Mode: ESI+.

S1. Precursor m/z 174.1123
strong (>30%): 114.0916 [C6H12NO+ (loss of C2H4O2)] 156.1018 [C8H14NO2+ (loss of H2O)] 174.1124 [C8H16NO3+ (precursor)]
medium (5-30%): 114.1277 115.0949
What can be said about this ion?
Likely formula C8H15NO3 ([M+H]+, ion C8H16NO3+). (p = 0.96). It comes off at 2.3 min.
Ranked candidates for C8H15NO3 [M+H]+: 3-(3-methylbutylamino)-3-oxopropanoic acid, CC(C)CCNC(=O)CC(=O)O, p=0.12; 3-oxo-3-(pentylamino)propanoic acid, CCCCCNC(=O)CC(=O)O, p=0.05; something else, p=0.83

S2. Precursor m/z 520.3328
strong (>30%): 89.0602 [C4H9O2+] 133.0859
medium (5-30%): 87.0445 [C4H7O2+] 90.0635 177.1119 [C8H17O4+] 503.3055 [C22H47O12+ (loss of NH3)]
weak (<5%): 134.0892
Annotation?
Level 2: undecaethylene glycol | C22H46O12 | [M+NH4]+ | OCCOCCOCCOCCOCCOCCOCCOCCOCCOCCOCCO Isomers are not excluded. Class: Organic oxygen compounds > Organooxygen compounds. It comes off at 2.4 min.

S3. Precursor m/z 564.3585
strong (>30%): 89.0602 [C4H9O2+] 133.0859
medium (5-30%): 87.0445 [C4H7O2+] 134.0892 177.1120 [C8H17O4+] 547.3320 [C24H51O13+ (loss of NH3)]
weak (<5%): 90.0634 131.0703 [C6H11O3+] 221.1382 [C10H21O5+]
What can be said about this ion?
[M+NH4]+ of dodecaethylene glycol (C24H50O13); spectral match. OCCOCCOCCOCCOCCOCCOCCOCCOCCOCCOCCOCCO. Class: Organic oxygen compounds / Organooxygen compounds. It comes off at 2.4 min.

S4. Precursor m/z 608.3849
strong (>30%): 89.0602 [C4H9O2+] 133.0859
medium (5-30%): 87.0445 [C4H7O2+] 177.1119 [C8H17O4+] 591.3576
weak (<5%): 90.0634 134.0892
Annotation?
HO-PEG13-OH, C26H54O14, [M+NH4]+, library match (level 2). SMILES OCCOCCOCCOCCOCCOCCOCCOCCOCCOCCOCCOCCOCCO. It comes off at 2.5 min.

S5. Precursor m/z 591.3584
strong (>30%): 89.0602 [C4H9O2+] 133.0859
medium (5-30%): 87.0445 [C4H7O2+] 90.0634 177.1119 [C8H17O4+]
weak (<5%): 131.0703 [C6H11O3+]
What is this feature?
[M+H]+ of HO-PEG13-OH (C26H54O14); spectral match. C(CO)OCCOCCOCCOCCOCCOCCOCCOCCOCCOCCOCCOCCO A positional isomer or stereoisomer could give the same spectrum. It comes off at 2.5 min.

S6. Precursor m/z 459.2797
strong (>30%): 89.0602 [C4H9O2+] 133.0859
medium (5-30%): 87.0445 [C4H7O2+] 90.0634 177.1120 [C8H17O4+]
weak (<5%): 134.0891
Which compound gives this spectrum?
Formula C20H42O11, ion [M+H]+. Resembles decaethylene glycol (C(CO)OCCOCCOCCOCCOCCOCCOCCOCCOCCO) but not peak for peak; possibly an isomer. It comes off at 2.5 min.

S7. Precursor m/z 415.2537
strong (>30%): 89.0602 [C4H9O2+] 133.0859
medium (5-30%): 87.0445 [C4H7O2+] 117.0912 131.0703 [C6H11O3+] 177.1119 [C8H17O4+] 399.2587
weak (<5%): 134.0892 175.0963 [C8H15O4+] 327.2007 [C14H31O8+ (loss of C4H8O2)]
Best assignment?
C18H38O10, [M+H]+: Nonaethylene glycol or an isomer (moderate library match). OCCOCCOCCOCCOCCOCCOCCOCCOCCO. (Organic oxygen compounds > Organooxygen compounds). It comes off at 2.5 min.

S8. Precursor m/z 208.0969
strong (>30%): 105.0701 [C8H9+] 148.0755 [C9H10NO+ (loss of C2H4O2)]
medium (5-30%): 149.0790 208.0966 [C11H14NO3+ (precursor)]
weak (<5%): 106.0734
Annotation?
Likely formula C11H13NO3 ([M+H]+, ion C11H14NO3+). (p = 0.91). It comes off at 2.5 min.
Ranked candidates for C11H13NO3 [M+H]+: methyl 2-oxo-2-(2-phenylethylamino)acetate, COC(=O)C(=O)NCCc1ccccc1, p=0.22; 3-oxo-3-(2-phenylethylamino)propanoic acid, O=C(O)CC(=O)NCCc1ccccc1 (in silico), p=0.14; something else, p=0.64

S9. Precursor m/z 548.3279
strong (>30%): 89.0602 [C4H9O2+] 133.0859
medium (5-30%): 87.0445 [C4H7O2+] 117.0548 [C5H9O3+] 134.0892 177.1120 [C8H17O4+] 205.1068 [C9H17O5+] 503.3057 [C22H47O12+ (loss of CH3NO)]
weak (<5%): 90.0634 221.1381 [C10H21O5+] 531.3004 [C23H47O13+ (loss of NH3)]
What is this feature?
Likely formula C23H46O13 ([M+NH4]+, ion C23H50NO13+). Likely class: Carboxylic acids and derivatives. (p = 0.99). It comes off at 2.6 min.
Ranked candidates for C23H46O13 [M+NH4]+: O=C(O)CCOCCOCCOCCOCCOCCOCCOCCOCCOCCOCCO, p=0.20; COC(=O)COCCOCCOCCOCCOCCOCCOCCOCCOCCOCCO, p=0.12; O=COCCOCCOCCOCCOCCOCCOCCOCCOCCOCCOCCO (in silico), p=0.11; something else, p=0.57

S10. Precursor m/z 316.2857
strong (>30%): 316.2842 [C18H38NO3+ (precursor)]
medium (5-30%): 81.0704 [C6H9+] 83.0860 [C6H11+] 95.0859 [C7H11+] 97.1015 [C7H13+] 109.1014 [C8H13+] 111.1170 [C8H15+] 133.1011 147.1167 [C11H15+] 149.1324 [C11H17+] 161.1322 [C12H17+] 245.2260 [C18H29+ (loss of H9NO3)] 263.2365 [C18H31O+ (loss of 2 H2O + NH3)]
weak (<5%): 107.0857 [C8H11+] 119.0857 [C9H11+] 121.1012 [C9H13+] 123.1168 [C9H15+] 125.1325 [C9H17+] 135.1167 [C10H15+] 151.1116 [C10H15O+] 163.1480 [C12H19+] 165.1271 [C11H17O+] 167.1428 [C11H19O+] 175.1479 179.1428 189.1634 193.1585 264.2397
Annotation?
Composition C18H38NO3+; not identified further. (p = 0.97). It comes off at 3.4 min.

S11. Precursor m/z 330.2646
strong (>30%): 277.2157 [C18H29O2+ (loss of 2 H2O + NH3)] 330.2633 [C18H36NO4+ (precursor)]
medium (5-30%): 79.0547 [C6H7+] 81.0704 [C6H9+] 93.0703 [C7H9+] 95.0859 [C7H11+] 107.0857 [C8H11+] 109.1013 [C8H13+] 121.1012 [C9H13+] 128.1434 133.1011 135.0804 [C9H11O+] 135.1167 [C10H15+] 144.1381 149.1323 [C11H17+] 151.1116 [C10H15O+] 158.1174 [C8H16NO2+] 259.2052 [C18H27O+ (loss of H9NO3)] 278.2191 295.2262 [C18H31O3+ (loss of H2O + NH3)]
weak (<5%): 83.0860 [C6H11+] 97.1015 [C7H13+] 105.0701 [C8H9+] 147.1166 [C11H15+] 159.1167 [C12H15+] 163.1115 [C11H15O+] 195.1376 241.1947 [C18H25+ (loss of H11NO4)]
Identity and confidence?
Composition C18H36NO4+; not identified further. Likely class: Fatty Acyls. (p = 0.98). It comes off at 3.4 min.

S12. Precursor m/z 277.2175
strong (>30%): 79.0548 [C6H7+] 81.0704 [C6H9+] 97.0652 [C6H9O+] 98.0685 277.2161 [C18H29O2+ (precursor)]
medium (5-30%): 80.0581 83.0861 [C6H11+] 84.0812 86.0969 91.0547 [C7H7+] 93.0703 [C7H9+] 95.0860 [C7H11+] 105.0702 [C8H9+] 107.0858 [C8H11+] 109.1015 [C8H13+] 110.0716 119.0856 [C9H11+] 121.1013 [C9H13+] 133.1012 135.1169 [C10H15+] 141.0910 [C8H13O2+] 147.1167 [C11H15+] 149.0233 149.1324 [C11H17+] 156.0766 161.1323 [C12H17+] 199.0962 200.0997
Annotation?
Composition C18H29O2+; not identified further. (p = 1.00). It comes off at 3.5 min.

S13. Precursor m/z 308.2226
strong (>30%): 290.2108 [C18H28NO2+ (loss of H2O)] 308.2213 [C18H30NO3+ (precursor)]
medium (5-30%): 291.2151
weak (<5%): 262.2160 [C17H28NO+ (loss of CH2O2)]
What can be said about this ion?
Likely formula C18H29NO3 ([M+H]+, ion C18H30NO3+). (p = 0.99). It comes off at 3.5 min.
Ranked candidates for C18H29NO3 [M+H]+: 1-hydroxy-12-(5-hydroxy-6-methylpyridin-2-yl)dodecan-6-one, Cc1nc(CCCCCCC(=O)CCCCCO)ccc1O, p=0.06; 12-(4-hydroxyanilino)dodecanoic acid, O=C(O)CCCCCCCCCCCNc1ccc(O)cc1, p=0.04; O=C(O)CC1(CN2CC3(CCCCC3)CC2=O)CCCCC1, p=0.03; something else, p=0.87

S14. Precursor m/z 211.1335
strong (>30%): 81.0704 [C6H9+] 105.0702 [C8H9+] 119.0856 [C9H11+ (loss of C3H8O3)] 123.1169 [C9H15+ (loss of C3H4O3)] 147.1167 [C11H15+ (loss of CH2O2 + H2O)]
medium (5-30%): 79.0547 [C6H7+] 83.0497 [C5H7O+] 83.0860 [C6H11+] 91.0546 [C7H7+] 93.0703 [C7H9+] 95.0495 [C6H7O+] 95.0859 [C7H11+] 97.0652 [C6H9O+] 107.0858 [C8H11+] 109.0650 [C7H9O+] 121.1013 [C9H13+ (loss of C3H6O3)] 129.0699 [C10H9+ (loss of C2H10O3)] 131.0855 [C10H11+ (loss of C2H8O3)] 133.1011 135.1166 [C10H15+ (loss of C2H4O3)] 148.1200 149.1325 [C11H17+ (loss of CH2O3)] 151.1115 [C10H15O+ (loss of C2H4O2)] 157.1010 [C12H13+ (loss of 3 H2O)] 165.1272 [C11H17O+ (loss of CH2O2)] 166.1203 175.1116 [C12H15O+ (loss of 2 H2O)] 193.1219 [C12H17O2+ (loss of H2O)]
Annotation?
Composition C12H19O3+; not identified further. (p = 1.00). It comes off at 3.5 min.

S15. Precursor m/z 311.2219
strong (>30%): 83.0860 [C6H11+] 111.0807 [C7H11O+] 121.1013 [C9H13+] 275.2000 [C18H27O2+ (loss of 2 H2O)] 293.2104 [C18H29O3+ (loss of H2O)] 311.2245 [C18H31O4+ (precursor)]
medium (5-30%): 79.0548 [C6H7+] 81.0704 [C6H9+] 91.0546 [C7H7+] 93.0702 [C7H9+] 95.0495 [C6H7O+] 95.0859 [C7H11+] 97.1015 [C7H13+] 105.0701 [C8H9+] 107.0858 [C8H11+] 109.1014 [C8H13+] 119.0856 [C9H11+] 125.0961 [C8H13O+] 131.0855 [C10H11+] 133.1012 135.1167 [C10H15+] 139.1116 [C9H15O+] 147.1167 [C11H15+] 149.0960 [C10H13O+] 163.1116 [C11H15O+] 167.1064 [C10H15O2+] 292.2191 294.2126
What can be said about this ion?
Composition C18H31O4+; not identified further. Likely class: Fatty Acyls. (p = 1.00). It comes off at 3.5 min.

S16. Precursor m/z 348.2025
strong (>30%): 93.0703 [C7H9+] 97.0651 [C6H9O+] 133.1011 151.1116 [C10H15O+] 211.1325 [C12H19O3+]
medium (5-30%): 79.0547 [C6H7+] 81.0704 [C6H9+] 91.0546 [C7H7+] 94.0736 95.0859 [C7H11+] 105.0701 [C8H9+] 107.0857 [C8H11+] 109.1014 [C8H13+] 134.1044 152.1149 212.1359 271.1535 [C14H23O5+ (loss of C2H7NO2)]
weak (<5%): 95.0495 [C6H7O+] 121.0649 [C8H9O+] 169.1220 [C10H17O2+] 215.1272 [C11H19O4+]
What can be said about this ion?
Likely formula C16H26O7 ([M+NH4]+, ion C16H30NO7+). (p = 0.99). It comes off at 3.6 min.

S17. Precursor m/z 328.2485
strong (>30%): 100.1124 [C6H14N+]
medium (5-30%): 76.0399 [C2H6NO2+] 99.0808 [C6H11O+] 101.1156 130.1226 [C7H16NO+] 142.1226 [C8H16NO+] 144.1382 [C8H18NO+] 196.1330 [C11H18NO2+] 312.2528 328.2474 [C18H34NO4+ (precursor)]
weak (<5%): 83.0860 [C6H11+] 109.1014 [C8H13+] 211.1326 [C12H19O3+]
Annotation?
Tentative composition C18H34NO4+. (p = 0.72). It comes off at 3.6 min.

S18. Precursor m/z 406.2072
strong (>30%): 149.0960 [C10H13O+]
medium (5-30%): 79.0548 [C6H7+] 105.0702 [C8H9+] 107.0858 [C8H11+] 131.0855 [C10H11+] 150.0993 209.1170 [C12H17O3+] 269.1379 [C14H21O5+]
weak (<5%): 93.0703 [C7H9+] 133.1012
Best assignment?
Likely formula C18H28O9 ([M+NH4]+, ion C18H32NO9+). (p = 0.97). It comes off at 3.6 min.
Ranked candidates for C18H28O9 [M+NH4]+: CC(=O)OCC(OC(C)=O)C1(C)CCC(C(C)(COC(C)=O)OC(C)=O)O1, p=0.11; something else, p=0.89

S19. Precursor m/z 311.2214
strong (>30%): 81.0704 [C6H9+] 83.0861 [C6H11+] 93.0703 [C7H9+] 95.0859 [C7H11+] 97.1015 [C7H13+] 99.0808 [C6H11O+] 107.0858 [C8H11+] 109.1014 [C8H13+] 111.0807 [C7H11O+] 119.0856 [C9H11+] 121.1013 [C9H13+] 125.0961 [C8H13O+] 127.1246 128.1434 133.1011 139.1117 [C9H15O+] 189.1121 [C9H17O4+] 251.2002 [C16H27O2+ (loss of C2H4O2)] 275.2002 [C18H27O2+ (loss of 2 H2O)] 293.2106 [C18H29O3+ (loss of H2O)] 294.2171
medium (5-30%): 95.0506 105.0701 [C8H9+] 135.1168 [C10H15+] 151.1117 [C10H15O+] 163.1116 [C11H15O+] 165.1273 [C11H17O+] 294.2472
Which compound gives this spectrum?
Composition C18H31O4+; not identified further. (p = 1.00). It comes off at 3.6 min.

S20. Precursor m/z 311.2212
strong (>30%): 81.0704 [C6H9+] 83.0860 [C6H11+] 93.0703 [C7H9+] 95.0859 [C7H11+] 107.0858 [C8H11+] 109.1014 [C8H13+] 111.0807 [C7H11O+] 121.1013 [C9H13+] 139.1116 [C9H15O+] 277.2158 293.2104 [C18H29O3+ (loss of H2O)]
medium (5-30%): 79.0547 [C6H7+] 97.1015 [C7H13+] 99.0808 [C6H11O+] 105.0702 [C8H9+] 119.0856 [C9H11+] 125.0961 [C8H13O+] 133.1011 135.1167 [C10H15+] 147.1167 [C11H15+] 149.0959 [C10H13O+] 149.1344 151.1116 [C10H15O+] 163.1115 [C11H15O+] 165.1271 [C11H17O+] 275.2001 [C18H27O2+ (loss of 2 H2O)] 294.2475 295.2318
What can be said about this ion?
Composition C18H31O4+; not identified further. Likely class: Fatty Acyls. (p = 1.00). It comes off at 3.7 min.

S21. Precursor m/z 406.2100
strong (>30%): 149.0960 [C10H13O+] 209.1170 [C12H17O3+]
medium (5-30%): 79.0548 [C6H7+] 81.0340 [C5H5O+] 81.0704 [C6H9+] 83.0497 [C5H7O+] 91.0547 [C7H7+] 93.0703 [C7H9+] 95.0495 [C6H7O+] 95.0859 [C7H11+] 105.0702 [C8H9+] 107.0858 [C8H11+] 109.1015 [C8H13+] 114.0664 121.1012 [C9H13+] 127.0754 [C7H11O2+] 131.0855 [C10H11+] 133.1011 148.0602 150.0994 151.1117 [C10H15O+] 167.1064 [C10H15O2+] 192.1496 210.1205 269.1380 [C14H21O5+]
weak (<5%): 89.0601 [C4H9O2+] 130.0499 173.0810 [C8H13O4+]
What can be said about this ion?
Likely formula C18H28O9 ([M+NH4]+, ion C18H32NO9+). (p = 0.93). It comes off at 3.7 min.

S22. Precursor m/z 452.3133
strong (>30%): 110.0715 [C5H8N3+] 452.3116 [C24H42N3O5+ (precursor)]
medium (5-30%): 112.0871 156.0766 [C6H10N3O2+] 406.3060 [C23H40N3O3+ (loss of CH2O2)] 407.3098
weak (<5%): 79.0547 81.0704 [C6H9+] 83.0608 [C4H7N2+] 89.0602 93.0703 [C7H9+] 95.0608 [C5H7N2+] 95.0859 [C7H11+] 107.0858 [C8H11+] 109.1015 [C8H13+] 111.0555 111.0748 121.0398 121.1014 [C9H13+] 133.0860 135.1169 [C10H15+] 139.0501 157.0803 408.3228
Annotation?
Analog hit: C16:0 N-Acyl Histidine | CCCCCCCCCCCCCCCC(=O)NC(Cc1c[nH]cn1)C(=O)O | [M+H]+ | delta +58.0055 | +C2H2O2. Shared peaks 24, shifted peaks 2. Formula C24H41N3O5, [M+H]+. The link is tentative. It comes off at 3.7 min.

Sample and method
Organism: Homo sapiens
MS platform: Q Exactive
Preparation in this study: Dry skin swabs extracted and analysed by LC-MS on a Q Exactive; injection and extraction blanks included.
This injection: time: 14 days since placement; material: skin swab, left hip (dry swab); clinical group: post rupture
Title: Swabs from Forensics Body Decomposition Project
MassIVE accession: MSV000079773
